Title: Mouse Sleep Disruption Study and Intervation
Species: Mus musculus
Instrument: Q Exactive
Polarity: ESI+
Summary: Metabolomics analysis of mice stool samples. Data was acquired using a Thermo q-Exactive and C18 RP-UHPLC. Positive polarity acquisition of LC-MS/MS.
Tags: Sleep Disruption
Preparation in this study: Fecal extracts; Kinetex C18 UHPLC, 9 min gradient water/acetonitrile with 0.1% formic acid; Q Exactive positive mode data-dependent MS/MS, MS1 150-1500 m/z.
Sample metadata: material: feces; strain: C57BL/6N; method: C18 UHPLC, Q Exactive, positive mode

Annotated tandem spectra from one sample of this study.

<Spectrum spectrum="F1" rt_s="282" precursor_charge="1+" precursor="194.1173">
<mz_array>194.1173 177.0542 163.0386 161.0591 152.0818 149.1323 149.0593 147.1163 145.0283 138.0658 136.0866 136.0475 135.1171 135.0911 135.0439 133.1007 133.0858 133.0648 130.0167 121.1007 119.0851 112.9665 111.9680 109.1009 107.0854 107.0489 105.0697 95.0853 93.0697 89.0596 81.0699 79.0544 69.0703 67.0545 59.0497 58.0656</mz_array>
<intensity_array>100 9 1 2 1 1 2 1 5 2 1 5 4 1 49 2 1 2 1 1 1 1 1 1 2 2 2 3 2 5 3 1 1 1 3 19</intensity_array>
<ann>"C11H16NO2+ precursor" "" "" "" "" "" "C9H9O2+" "" "" "" "" "" "C10H15+" "" "C8H7O2+" "" "" "" "" "" "" "" "" "" "" "C7H7O+" "C8H9+" "C7H11+" "C7H9+" "" "C6H9+" "" "" "" "C3H7O+" "C3H8N+"</ann>
</Spectrum>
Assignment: The ion is C11H16NO2+.
Possible structures for C11H16NO2 [M]+ (probability): 0.15 (4-carboxyphenyl)methyl-trimethylazanium, C[N+](C)(C)Cc1ccc(C(=O)O)cc1; 0.85 other

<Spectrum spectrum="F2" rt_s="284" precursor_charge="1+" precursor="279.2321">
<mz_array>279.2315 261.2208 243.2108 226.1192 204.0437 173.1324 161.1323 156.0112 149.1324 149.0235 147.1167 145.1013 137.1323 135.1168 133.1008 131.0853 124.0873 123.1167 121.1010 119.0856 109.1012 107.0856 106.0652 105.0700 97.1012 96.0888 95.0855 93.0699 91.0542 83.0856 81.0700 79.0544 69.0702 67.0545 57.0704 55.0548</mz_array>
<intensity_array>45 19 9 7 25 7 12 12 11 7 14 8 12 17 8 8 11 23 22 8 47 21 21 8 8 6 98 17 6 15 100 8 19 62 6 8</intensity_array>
<ann>"C18H31O2+ precursor" "C18H29O+" "C18H27+" "" "" "" "C12H17+" "" "C11H17+" "" "C11H15+" "C11H13+" "C10H17+" "C10H15+" "C10H13+" "C10H11+" "" "C9H15+" "C9H13+" "C9H11+" "C8H13+" "C8H11+" "" "C8H9+" "C7H13+" "" "C7H11+" "C7H9+" "C7H7+" "C6H11+" "C6H9+" "C6H7+" "C5H9+" "C5H7+" "C4H9+" "C4H7+"</ann>
</Spectrum>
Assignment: The ion is C18H31O2+. Likely class: Fatty Acyls.

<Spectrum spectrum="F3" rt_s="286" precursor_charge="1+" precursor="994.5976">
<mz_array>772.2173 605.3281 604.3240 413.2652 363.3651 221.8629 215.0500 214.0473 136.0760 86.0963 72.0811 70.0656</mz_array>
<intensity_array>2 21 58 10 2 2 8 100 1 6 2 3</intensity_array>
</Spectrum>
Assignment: Not annotated.

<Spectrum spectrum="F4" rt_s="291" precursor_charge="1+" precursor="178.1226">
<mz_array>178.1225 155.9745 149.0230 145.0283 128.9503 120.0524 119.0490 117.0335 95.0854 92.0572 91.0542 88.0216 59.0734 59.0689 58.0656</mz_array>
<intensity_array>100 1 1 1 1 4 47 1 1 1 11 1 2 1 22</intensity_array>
<ann>"C11H16NO+ precursor" "" "" "" "" "" "C8H7O+" "" "" "" "C7H7+" "" "" "" "C3H8N+"</ann>
</Spectrum>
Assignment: The ion is C11H16NO+.
Possible structures for C11H16NO [M]+ (probability): 0.34 (3-formylphenyl)methyl-trimethylazanium, C[N+](C)(C)Cc1cccc(C=O)c1; 0.27 (2-formylphenyl)methyl-trimethylazanium, C[N+](C)(C)Cc1ccccc1C=O; 0.16 trimethyl(phenacyl)azanium, C[N+](C)(C)CC(=O)c1ccccc1; 0.04 (4-formylphenyl)methyl-trimethylazanium, C[N+](C)(C)Cc1ccc(C=O)cc1; 0.19 other

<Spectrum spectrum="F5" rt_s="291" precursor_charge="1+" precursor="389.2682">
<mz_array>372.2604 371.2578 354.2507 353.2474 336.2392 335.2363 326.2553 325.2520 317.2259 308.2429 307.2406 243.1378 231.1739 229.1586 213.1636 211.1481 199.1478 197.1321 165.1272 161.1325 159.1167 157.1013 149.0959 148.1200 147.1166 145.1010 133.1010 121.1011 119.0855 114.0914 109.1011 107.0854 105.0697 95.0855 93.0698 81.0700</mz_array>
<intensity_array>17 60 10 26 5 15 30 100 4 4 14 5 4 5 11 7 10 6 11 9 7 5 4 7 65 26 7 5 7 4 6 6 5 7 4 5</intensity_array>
<ann>"" "C24H35O3+" "" "C24H33O2+" "" "C24H31O+" "" "C23H33O+" "" "" "C23H31+" "C16H19O2+" "C16H23O+" "C16H21O+" "C16H21+" "C16H19+" "C15H19+" "C15H17+" "C11H17O+" "C12H17+" "C12H15+" "C12H13+" "C10H13O+" "" "C11H15+" "C11H13+" "C10H13+" "C9H13+" "C9H11+" "" "C8H13+" "C8H11+" "C8H9+" "C7H11+" "C7H9+" "C6H9+"</ann>
</Spectrum>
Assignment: The ion is C24H37O4+. Likely class: Steroids and steroid derivatives.

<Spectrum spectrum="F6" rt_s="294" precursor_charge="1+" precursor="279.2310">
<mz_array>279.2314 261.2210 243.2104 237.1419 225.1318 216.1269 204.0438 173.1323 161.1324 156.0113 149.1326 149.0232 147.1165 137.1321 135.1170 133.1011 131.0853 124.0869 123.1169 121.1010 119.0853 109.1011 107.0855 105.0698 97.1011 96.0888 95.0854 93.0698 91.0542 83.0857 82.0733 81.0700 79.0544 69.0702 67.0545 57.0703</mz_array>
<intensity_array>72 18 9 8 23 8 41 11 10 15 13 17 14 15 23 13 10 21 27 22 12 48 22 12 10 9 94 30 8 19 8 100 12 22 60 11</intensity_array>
<ann>"C18H31O2+ precursor" "C18H29O+" "C18H27+" "" "" "" "" "" "C12H17+" "" "C11H17+" "" "C11H15+" "C10H17+" "C10H15+" "C10H13+" "C10H11+" "" "C9H15+" "C9H13+" "C9H11+" "C8H13+" "C8H11+" "C8H9+" "C7H13+" "" "C7H11+" "C7H9+" "C7H7+" "C6H11+" "" "C6H9+" "C6H7+" "C5H9+" "C5H7+" "C4H9+"</ann>
</Spectrum>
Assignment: The ion is C18H31O2+. Likely class: Fatty Acyls.

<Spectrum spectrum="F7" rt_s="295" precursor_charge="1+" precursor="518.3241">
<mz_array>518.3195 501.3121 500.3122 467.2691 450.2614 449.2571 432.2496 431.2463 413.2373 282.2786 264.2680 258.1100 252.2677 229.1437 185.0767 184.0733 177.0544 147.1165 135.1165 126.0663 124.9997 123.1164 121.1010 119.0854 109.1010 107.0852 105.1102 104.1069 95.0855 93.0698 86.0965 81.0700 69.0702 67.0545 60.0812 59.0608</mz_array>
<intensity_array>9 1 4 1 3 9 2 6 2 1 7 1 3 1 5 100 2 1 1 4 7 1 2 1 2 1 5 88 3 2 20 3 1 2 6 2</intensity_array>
<ann>"C26H49NO7P+ precursor" "" "C26H47NO6P+" "" "" "" "" "" "" "" "C18H34N+" "" "" "" "" "C5H15NO4P+" "" "" "" "" "C2H6O4P+" "" "" "" "" "" "" "C5H14NO+" "" "" "C5H12N+" "" "" "" "C3H10N+" ""</ann>
</Spectrum>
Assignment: Fragments are those of a lysophosphatidylcholine. Mass fits LPC 18:3, C26H48NO7P, as [M+H]+. Double-bond position and branching are not determined.

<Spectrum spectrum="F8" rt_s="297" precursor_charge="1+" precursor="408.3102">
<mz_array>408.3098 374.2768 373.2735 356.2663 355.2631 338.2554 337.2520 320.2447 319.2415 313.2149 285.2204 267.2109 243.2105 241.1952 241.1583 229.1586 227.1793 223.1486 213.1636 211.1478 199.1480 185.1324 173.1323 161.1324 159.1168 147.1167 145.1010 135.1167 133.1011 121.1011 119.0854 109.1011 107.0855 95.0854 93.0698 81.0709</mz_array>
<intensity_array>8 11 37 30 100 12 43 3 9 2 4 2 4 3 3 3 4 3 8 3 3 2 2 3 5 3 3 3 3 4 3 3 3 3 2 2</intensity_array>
<ann>"C24H42NO4+ precursor" "" "C24H37O3+" "" "C24H35O2+" "" "C24H33O+" "" "C24H31+" "" "" "" "C18H27+" "" "" "" "" "" "C16H21+" "" "" "" "" "" "C12H15+" "" "" "" "" "C9H13+" "" "" "" "" "" ""</ann>
</Spectrum>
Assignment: The ion is C24H42NO4+.

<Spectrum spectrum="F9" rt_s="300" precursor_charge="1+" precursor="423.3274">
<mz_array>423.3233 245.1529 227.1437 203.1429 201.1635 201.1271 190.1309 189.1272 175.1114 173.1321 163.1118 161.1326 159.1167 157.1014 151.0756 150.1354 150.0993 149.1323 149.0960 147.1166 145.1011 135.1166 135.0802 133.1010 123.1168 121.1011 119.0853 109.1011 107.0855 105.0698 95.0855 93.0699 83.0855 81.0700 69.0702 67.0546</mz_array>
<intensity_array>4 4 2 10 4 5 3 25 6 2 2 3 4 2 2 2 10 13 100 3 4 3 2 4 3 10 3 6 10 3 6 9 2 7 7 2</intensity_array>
<ann>"C29H43O2+ precursor" "C16H21O2+" "" "C14H19O+" "C15H21+" "C14H17O+" "" "C13H17O+" "C12H15O+" "" "" "" "" "" "" "" "" "C11H17+" "C10H13O+" "" "" "" "" "C10H13+" "" "C9H13+" "" "C8H13+" "C8H11+" "" "C7H11+" "C7H9+" "" "C6H9+" "C5H9+" ""</ann>
</Spectrum>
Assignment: The ion is C29H43O2+.

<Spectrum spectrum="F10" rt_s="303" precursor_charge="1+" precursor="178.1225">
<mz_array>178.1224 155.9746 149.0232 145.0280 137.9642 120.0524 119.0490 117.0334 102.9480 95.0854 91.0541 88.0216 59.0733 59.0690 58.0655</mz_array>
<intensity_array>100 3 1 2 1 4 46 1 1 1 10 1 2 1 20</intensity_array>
<ann>"C11H16NO+ precursor" "" "" "" "" "" "C8H7O+" "" "" "" "C7H7+" "" "" "" "C3H8N+"</ann>
</Spectrum>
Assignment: The ion is C11H16NO+. Likely class: Benzene and substituted derivatives.
Possible structures for C11H16NO [M]+ (probability): 0.34 (3-formylphenyl)methyl-trimethylazanium, C[N+](C)(C)Cc1cccc(C=O)c1; 0.27 (2-formylphenyl)methyl-trimethylazanium, C[N+](C)(C)Cc1ccccc1C=O; 0.16 trimethyl(phenacyl)azanium, C[N+](C)(C)CC(=O)c1ccccc1; 0.04 (4-formylphenyl)methyl-trimethylazanium, C[N+](C)(C)Cc1ccc(C=O)cc1; 0.19 other

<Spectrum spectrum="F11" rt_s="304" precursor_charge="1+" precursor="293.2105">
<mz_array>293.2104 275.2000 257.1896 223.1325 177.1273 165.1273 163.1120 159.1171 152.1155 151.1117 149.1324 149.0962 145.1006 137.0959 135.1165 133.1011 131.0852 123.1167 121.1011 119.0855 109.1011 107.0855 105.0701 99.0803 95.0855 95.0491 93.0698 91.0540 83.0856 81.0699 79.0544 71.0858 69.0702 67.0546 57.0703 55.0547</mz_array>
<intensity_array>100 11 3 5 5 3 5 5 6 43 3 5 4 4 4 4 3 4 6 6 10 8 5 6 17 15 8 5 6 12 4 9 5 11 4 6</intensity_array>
<ann>"C18H29O3+ precursor" "C18H27O2+" "C18H25O+" "C13H19O3+" "C12H17O+" "C11H17O+" "C11H15O+" "C12H15+" "" "C10H15O+" "C11H17+" "C10H13O+" "C11H13+" "C9H13O+" "C10H15+" "C10H13+" "C10H11+" "C9H15+" "C9H13+" "C9H11+" "C8H13+" "C8H11+" "C8H9+" "C6H11O+" "C7H11+" "C6H7O+" "C7H9+" "C7H7+" "C6H11+" "C6H9+" "C6H7+" "C5H11+" "C5H9+" "C5H7+" "C4H9+" "C4H7+"</ann>
</Spectrum>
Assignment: The ion is C18H29O3+.
